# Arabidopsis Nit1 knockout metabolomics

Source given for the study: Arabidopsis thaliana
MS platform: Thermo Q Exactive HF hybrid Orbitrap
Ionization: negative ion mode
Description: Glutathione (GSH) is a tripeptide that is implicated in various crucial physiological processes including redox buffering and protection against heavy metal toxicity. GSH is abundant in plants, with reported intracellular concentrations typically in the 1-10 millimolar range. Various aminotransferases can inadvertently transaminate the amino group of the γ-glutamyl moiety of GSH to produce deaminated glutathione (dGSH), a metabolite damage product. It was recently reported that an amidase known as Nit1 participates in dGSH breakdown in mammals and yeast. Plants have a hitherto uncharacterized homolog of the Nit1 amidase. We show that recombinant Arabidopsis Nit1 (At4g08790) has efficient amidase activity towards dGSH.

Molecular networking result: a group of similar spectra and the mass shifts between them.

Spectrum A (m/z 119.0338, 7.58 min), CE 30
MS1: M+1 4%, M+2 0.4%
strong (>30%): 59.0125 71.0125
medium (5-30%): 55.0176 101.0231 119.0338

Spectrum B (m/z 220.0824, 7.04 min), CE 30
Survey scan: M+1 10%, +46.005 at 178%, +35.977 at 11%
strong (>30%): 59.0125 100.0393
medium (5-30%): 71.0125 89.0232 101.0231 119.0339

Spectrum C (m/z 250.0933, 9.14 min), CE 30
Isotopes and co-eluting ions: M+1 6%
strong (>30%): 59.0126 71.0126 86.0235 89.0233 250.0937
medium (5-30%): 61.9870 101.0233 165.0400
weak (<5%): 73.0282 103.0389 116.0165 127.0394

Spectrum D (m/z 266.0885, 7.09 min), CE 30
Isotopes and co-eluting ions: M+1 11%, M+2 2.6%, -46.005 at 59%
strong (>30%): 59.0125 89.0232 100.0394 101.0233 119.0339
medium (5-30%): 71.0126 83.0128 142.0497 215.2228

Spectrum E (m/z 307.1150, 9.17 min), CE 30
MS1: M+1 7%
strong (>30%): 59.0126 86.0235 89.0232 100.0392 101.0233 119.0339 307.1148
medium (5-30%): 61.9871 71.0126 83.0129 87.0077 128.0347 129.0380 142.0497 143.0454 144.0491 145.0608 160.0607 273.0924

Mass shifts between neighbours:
D - B: 46.0061 (+CH2O2)
E - B: 87.0325 (+C3H5NO2)
B - A: 101.0486 (+C4H7NO2)
E - C: 57.0217 (+C2H3NO)

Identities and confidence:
D: [M+HCOO]- of N-acetylglucosamine (C8H15NO6); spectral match. CC(O)=NC1C(O)OC(CO)C(O)C1O Could also be N-Acetyl-D-Mannosamine (CC(O)=NC(C=O)C(O)C(O)C(O)CO). Compound class: Organooxygen compounds.
B: C8H15NO6, seen as [M-H]-. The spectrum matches N-acetylglucosamine, CC(O)=NC1C(O)OC(CO)C(O)C1O (MSI level 2). Ambiguous: N-Acetyl-D-Mannosamine (CC(O)=NC(C=O)C(O)C(O)C(O)CO) fits too. (Organic oxygen compounds > Organooxygen compounds)
E: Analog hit: N-acetylglucosamine | CC(O)=NC1C(O)OC(CO)C(O)C1O | [M-H]- | delta +87.0320 | +C3H5NO2. Likely C11H20N2O8, observed as [M-H]-. The link is tentative.
A: The ion is C4H7O4-.
C: Ion formula probably C9H16NO7-. (p = 0.85)
